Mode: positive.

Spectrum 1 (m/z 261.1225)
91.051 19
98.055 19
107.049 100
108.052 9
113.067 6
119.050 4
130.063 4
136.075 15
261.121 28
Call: [M+H]+ of C14H16N2O3. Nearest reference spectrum cyclo(tyrosyl-prolyl), O=C1C(Cc2ccc(O)cc2)N=C(O)C2CCCN12; the fit is partial, so an isomer is as likely. Retention 5.7 min.
Annotated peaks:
  m/z 91.051 C2H7N2O2+
  m/z 107.049 C7H7O+
  m/z 119.050 C8H7O+
  m/z 136.075 C8H10NO+
  m/z 261.121 C14H17N2O3+ precursor

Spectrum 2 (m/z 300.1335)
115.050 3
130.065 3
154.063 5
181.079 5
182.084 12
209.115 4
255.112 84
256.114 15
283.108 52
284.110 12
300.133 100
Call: C16H18N3O3+; most likely C16H17N3O3 as [M+H]+. No structure assigned. Retention 6.2 min.
Annotated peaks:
  m/z 115.050 C4H7N2O2+
  m/z 154.063 C11H8N+
  m/z 255.112 C15H15N2O2+ (CH3NO lost)
  m/z 283.108 C16H15N2O3+ (NH3 lost)
  m/z 300.133 C16H18N3O3+ precursor

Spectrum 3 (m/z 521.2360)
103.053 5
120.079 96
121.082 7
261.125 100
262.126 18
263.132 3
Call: Composition C28H33N4O6+; not identified further. Class: Carboxylic acids and derivatives. Retention 6.8 min.
Annotated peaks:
  m/z 103.053 C8H7+
  m/z 120.079 C8H10N+

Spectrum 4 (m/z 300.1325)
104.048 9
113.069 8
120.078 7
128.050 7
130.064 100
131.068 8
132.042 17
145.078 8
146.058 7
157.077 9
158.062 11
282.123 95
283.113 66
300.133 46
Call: C16H18N3O3+; most likely C16H17N3O3 as [M+H]+. No structure assigned. Retention 7.4 min.
Annotated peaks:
  m/z 104.048 C7H6N+
  m/z 113.069 C5H9N2O+
  m/z 128.050 C9H6N+
  m/z 130.064 C9H8N+
  m/z 132.042 C8H6NO+
  m/z 146.058 C9H8NO+
  m/z 157.077 C10H9N2+
  m/z 282.123 C16H16N3O2+ (H2O lost)
  m/z 300.133 C16H18N3O3+ precursor
Ranked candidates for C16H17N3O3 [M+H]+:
  O=C1C2CC3(O)c4ccccc4NC3N2C(=O)C2CCCN12 (0.48)
  something else (0.52)

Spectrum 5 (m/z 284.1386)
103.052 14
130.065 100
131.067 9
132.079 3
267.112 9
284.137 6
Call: Neutral formula C16H17N3O2 ([M+H]+); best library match cyclo(L-Trp-L-Pro), SMILES O=C1NC(Cc2c[nH]c3ccccc23)C(=O)N2CCCC12. Compound class: Carboxylic acids and derivatives. Retention 8.6 min.
Annotated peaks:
  m/z 130.065 C9H8N+ indolylmethyl (quinolinium)
  m/z 132.079 C9H10N+
  m/z 284.137 C16H18N3O2+ precursor

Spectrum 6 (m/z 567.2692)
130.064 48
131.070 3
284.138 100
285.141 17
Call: Composition C32H35N6O4+; not identified further. Class: Carboxylic acids and derivatives. Retention 8.7 min.
Annotated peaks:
  m/z 130.064 C9H8N+
  m/z 284.138 C16H18N3O2+

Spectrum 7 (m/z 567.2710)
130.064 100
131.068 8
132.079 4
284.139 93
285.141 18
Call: Composition C32H35N6O4+; not identified further. Class: Carboxylic acids and derivatives. Retention 9.4 min.
Annotated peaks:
  m/z 130.064 C9H8N+

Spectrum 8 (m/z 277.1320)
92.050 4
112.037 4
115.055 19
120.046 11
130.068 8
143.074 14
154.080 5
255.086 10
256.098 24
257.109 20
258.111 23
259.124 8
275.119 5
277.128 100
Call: Unknown. Retention 10.0 min.

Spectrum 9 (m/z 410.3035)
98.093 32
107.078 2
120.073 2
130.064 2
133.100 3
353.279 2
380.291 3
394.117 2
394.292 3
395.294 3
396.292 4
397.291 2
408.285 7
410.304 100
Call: No confident match or formula. Retention 11.3 min.

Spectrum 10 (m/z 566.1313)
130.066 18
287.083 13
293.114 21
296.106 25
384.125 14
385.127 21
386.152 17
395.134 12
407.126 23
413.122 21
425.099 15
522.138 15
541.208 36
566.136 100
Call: No annotation. Retention 13.2 min.

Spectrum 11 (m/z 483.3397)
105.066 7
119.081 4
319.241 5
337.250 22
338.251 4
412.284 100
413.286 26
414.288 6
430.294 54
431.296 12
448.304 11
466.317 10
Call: glycocholic acid, CC(CCC(=O)NCC(=O)O)C1CCC2C3C(O)CC4CC(O)CCC4(C)C3CC(O)C12C or a close isomer (C26H43NO6, [M+NH4]+). Class: Steroids and steroid derivatives. Retention 14.3 min.
Annotated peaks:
  m/z 105.066 C3H9N2O2+
  m/z 319.241 C24H31+
  m/z 412.284 C26H38NO3+ (H9NO3 lost)
  m/z 430.294 C26H40NO4+ (2 H2O + NH3 lost)
  m/z 448.304 C26H42NO5+ (H2O + NH3 lost)
  m/z 466.317 C26H44NO6+ (NH3 lost)
Ranked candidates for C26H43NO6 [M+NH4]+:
  glycocholic acid, CC(CCC(=O)NCC(=O)O)C1CCC2C3C(O)CC4CC(O)CCC4(C)C3CC(O)C12C (0.36)
  CC(CCC(=O)NCC(=O)O)C1CCC2C3(O)CCC4CC(O)CCC4(C)C3CC(O)C12C (0.15)
  glycohyocholic acid, CC(CCC(=O)NCC(=O)O)C1CCC2C3C(O)C(O)C4CC(O)CCC4(C)C3CCC12C (0.13)
  CC(CCC(=O)NCC(=O)O)C1CCC2C3CC(O)C4CC(O)CCC4(C)C3CC(O)C12C (0.12)
  something else (0.24)

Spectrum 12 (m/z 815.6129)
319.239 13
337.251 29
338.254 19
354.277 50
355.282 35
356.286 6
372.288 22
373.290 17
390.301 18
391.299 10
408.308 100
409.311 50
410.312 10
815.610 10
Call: Composition C48H83N2O8+; not identified further. Retention 14.4 min.
Annotated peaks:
  m/z 338.254 C16H36NO6+
  m/z 354.277 C24H36NO+
  m/z 355.282 C21H39O4+
  m/z 372.288 C24H38NO2+
  m/z 408.308 C24H42NO4+
  m/z 815.610 C48H83N2O8+ precursor

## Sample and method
Organism: Bacteria (unidentified marine isolate)
Acquired on: micrOTOF-Q II
Study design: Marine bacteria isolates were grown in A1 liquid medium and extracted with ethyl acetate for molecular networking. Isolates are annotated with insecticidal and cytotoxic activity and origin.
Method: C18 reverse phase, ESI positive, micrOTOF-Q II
Insecticidal activity class: C
Extract: ethyl acetate
Medium: A1 liquid medium
Material: bacterial culture extract
Dataset: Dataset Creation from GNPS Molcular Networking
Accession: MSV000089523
